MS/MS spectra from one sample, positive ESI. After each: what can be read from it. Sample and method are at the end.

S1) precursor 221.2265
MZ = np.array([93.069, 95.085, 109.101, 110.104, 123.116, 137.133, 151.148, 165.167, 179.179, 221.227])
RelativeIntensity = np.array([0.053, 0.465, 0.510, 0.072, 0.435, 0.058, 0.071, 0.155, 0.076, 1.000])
The ion is C16H29+. Estimated probability 0.92. RT 500 s.

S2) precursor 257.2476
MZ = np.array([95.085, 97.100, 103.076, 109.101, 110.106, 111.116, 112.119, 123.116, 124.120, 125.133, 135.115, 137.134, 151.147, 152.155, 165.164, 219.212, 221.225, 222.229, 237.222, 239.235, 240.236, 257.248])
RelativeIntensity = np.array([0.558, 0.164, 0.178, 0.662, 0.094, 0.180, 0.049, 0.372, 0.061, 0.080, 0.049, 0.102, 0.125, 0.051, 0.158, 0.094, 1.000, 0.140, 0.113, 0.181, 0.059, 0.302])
The ion is C16H33O2+. Estimated probability 1.00. RT 500 s.

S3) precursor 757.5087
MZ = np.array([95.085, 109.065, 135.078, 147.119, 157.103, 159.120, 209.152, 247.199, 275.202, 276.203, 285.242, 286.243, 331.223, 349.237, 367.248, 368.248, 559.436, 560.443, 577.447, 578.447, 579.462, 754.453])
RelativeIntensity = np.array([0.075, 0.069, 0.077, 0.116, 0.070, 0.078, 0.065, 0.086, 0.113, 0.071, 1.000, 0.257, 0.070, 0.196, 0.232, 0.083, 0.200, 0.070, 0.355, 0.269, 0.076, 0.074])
No annotation. RT 517 s.

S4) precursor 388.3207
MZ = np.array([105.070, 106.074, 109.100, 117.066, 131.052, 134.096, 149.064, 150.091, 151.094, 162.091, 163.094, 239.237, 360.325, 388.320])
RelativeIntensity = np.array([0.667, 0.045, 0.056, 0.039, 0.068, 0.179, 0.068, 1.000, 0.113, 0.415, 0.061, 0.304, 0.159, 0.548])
C25H42NO2+; most likely C25H41NO2 as [M+H]+. No structure assigned. Estimated probability 0.94. RT 524 s.

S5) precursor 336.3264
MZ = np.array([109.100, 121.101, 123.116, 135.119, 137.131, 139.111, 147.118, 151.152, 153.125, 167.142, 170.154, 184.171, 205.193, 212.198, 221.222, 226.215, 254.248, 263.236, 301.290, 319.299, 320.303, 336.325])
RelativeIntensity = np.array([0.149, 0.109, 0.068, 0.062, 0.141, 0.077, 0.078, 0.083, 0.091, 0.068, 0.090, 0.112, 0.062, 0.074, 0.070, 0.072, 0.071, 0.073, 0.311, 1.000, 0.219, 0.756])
Best ion formula, uncertain: C22H42NO+. Estimated probability 0.86. RT 556 s.

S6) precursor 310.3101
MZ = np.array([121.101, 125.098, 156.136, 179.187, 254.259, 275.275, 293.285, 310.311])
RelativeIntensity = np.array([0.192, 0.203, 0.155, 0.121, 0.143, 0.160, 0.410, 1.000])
The ion is C20H40NO+. Estimated probability 0.96. RT 569 s.

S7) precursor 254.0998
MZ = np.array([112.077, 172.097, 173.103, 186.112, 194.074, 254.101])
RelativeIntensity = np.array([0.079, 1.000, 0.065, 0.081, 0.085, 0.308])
C10H17NNaO5+; most likely C10H17NO5 as [M+Na]+. No structure assigned. Estimated probability 0.91. RT 570 s.
Chance of each structure for C10H17NO5 [M+Na]+: 2-[acetyl(2-acetyloxyethyl)amino]ethyl acetate, CC(=O)OCCN(CCOC(C)=O)C(C)=O 0.42; (2-acetamido-3-acetyloxybutyl) acetate, CC(=O)NC(COC(C)=O)C(C)OC(C)=O 0.04; CC(=O)OCC(COC(C)=O)N(C)C(C)=O (in silico) 0.03; none of these 0.51

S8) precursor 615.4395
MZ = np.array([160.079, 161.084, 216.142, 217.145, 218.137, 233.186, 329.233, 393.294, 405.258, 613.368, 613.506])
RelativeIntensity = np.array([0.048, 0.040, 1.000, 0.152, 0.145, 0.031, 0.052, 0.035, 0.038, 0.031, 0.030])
Unassigned. RT 596 s.

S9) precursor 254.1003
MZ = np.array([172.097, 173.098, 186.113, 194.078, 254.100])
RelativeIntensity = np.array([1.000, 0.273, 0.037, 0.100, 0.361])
C10H17NNaO5+; most likely C10H17NO5 as [M+Na]+. No structure assigned. Estimated probability 0.91. RT 620 s.
Chance of each structure for C10H17NO5 [M+Na]+: 2-[acetyl(2-acetyloxyethyl)amino]ethyl acetate, CC(=O)OCCN(CCOC(C)=O)C(C)=O 0.42; (2-acetamido-3-acetyloxybutyl) acetate, CC(=O)NC(COC(C)=O)C(C)OC(C)=O 0.04; CC(=O)OCC(COC(C)=O)N(C)C(C)=O (in silico) 0.03; none of these 0.51

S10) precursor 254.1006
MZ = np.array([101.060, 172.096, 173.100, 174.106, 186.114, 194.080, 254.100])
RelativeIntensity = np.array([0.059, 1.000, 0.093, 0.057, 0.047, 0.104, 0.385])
C10H17NNaO5+; most likely C10H17NO5 as [M+Na]+. No structure assigned. Estimated probability 0.91. RT 650 s.
Chance of each structure for C10H17NO5 [M+Na]+: 2-[acetyl(2-acetyloxyethyl)amino]ethyl acetate, CC(=O)OCCN(CCOC(C)=O)C(C)=O 0.42; (2-acetamido-3-acetyloxybutyl) acetate, CC(=O)NC(COC(C)=O)C(C)OC(C)=O 0.04; CC(=O)OCC(COC(C)=O)N(C)C(C)=O (in silico) 0.03; none of these 0.51

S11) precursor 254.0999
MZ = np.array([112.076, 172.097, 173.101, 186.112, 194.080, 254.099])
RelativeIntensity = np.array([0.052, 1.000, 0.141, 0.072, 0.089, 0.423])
C10H17NNaO5+; most likely C10H17NO5 as [M+Na]+. No structure assigned. Estimated probability 0.91. RT 652 s.
Chance of each structure for C10H17NO5 [M+Na]+: 2-[acetyl(2-acetyloxyethyl)amino]ethyl acetate, CC(=O)OCCN(CCOC(C)=O)C(C)=O 0.42; (2-acetamido-3-acetyloxybutyl) acetate, CC(=O)NC(COC(C)=O)C(C)OC(C)=O 0.04; CC(=O)OCC(COC(C)=O)N(C)C(C)=O (in silico) 0.03; none of these 0.51

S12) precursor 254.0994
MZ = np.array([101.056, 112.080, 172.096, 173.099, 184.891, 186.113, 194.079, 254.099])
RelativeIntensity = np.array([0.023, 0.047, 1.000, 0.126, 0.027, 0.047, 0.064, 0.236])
C10H17NNaO5+; most likely C10H17NO5 as [M+Na]+. No structure assigned. Estimated probability 0.91. RT 681 s.
Chance of each structure for C10H17NO5 [M+Na]+: 2-[acetyl(2-acetyloxyethyl)amino]ethyl acetate, CC(=O)OCCN(CCOC(C)=O)C(C)=O 0.42; (2-acetamido-3-acetyloxybutyl) acetate, CC(=O)NC(COC(C)=O)C(C)OC(C)=O 0.04; CC(=O)OCC(COC(C)=O)N(C)C(C)=O (in silico) 0.03; none of these 0.51

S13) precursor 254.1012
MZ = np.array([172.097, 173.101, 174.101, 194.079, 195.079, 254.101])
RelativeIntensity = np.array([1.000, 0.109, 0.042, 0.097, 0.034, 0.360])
C10H17NNaO5+; most likely C10H17NO5 as [M+Na]+. No structure assigned. Likely class: Carboxylic acids and derivatives. Estimated probability 0.91. RT 712 s.
Chance of each structure for C10H17NO5 [M+Na]+: 2-[acetyl(2-acetyloxyethyl)amino]ethyl acetate, CC(=O)OCCN(CCOC(C)=O)C(C)=O 0.42; (2-acetamido-3-acetyloxybutyl) acetate, CC(=O)NC(COC(C)=O)C(C)OC(C)=O 0.04; CC(=O)OCC(COC(C)=O)N(C)C(C)=O (in silico) 0.03; none of these 0.51

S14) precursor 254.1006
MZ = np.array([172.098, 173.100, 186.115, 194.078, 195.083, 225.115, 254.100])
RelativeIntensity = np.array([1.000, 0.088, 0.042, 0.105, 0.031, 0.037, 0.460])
C10H17NNaO5+; most likely C10H17NO5 as [M+Na]+. No structure assigned. Estimated probability 0.91. RT 746 s.
Chance of each structure for C10H17NO5 [M+Na]+: 2-[acetyl(2-acetyloxyethyl)amino]ethyl acetate, CC(=O)OCCN(CCOC(C)=O)C(C)=O 0.42; (2-acetamido-3-acetyloxybutyl) acetate, CC(=O)NC(COC(C)=O)C(C)OC(C)=O 0.04; CC(=O)OCC(COC(C)=O)N(C)C(C)=O (in silico) 0.03; none of these 0.51

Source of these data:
Species: Cyanobacteria
Instrument: maXis
Study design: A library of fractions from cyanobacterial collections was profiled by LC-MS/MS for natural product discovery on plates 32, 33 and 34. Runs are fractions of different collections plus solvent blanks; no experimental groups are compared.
Study: Cyanobacteria Plate 32 33 34
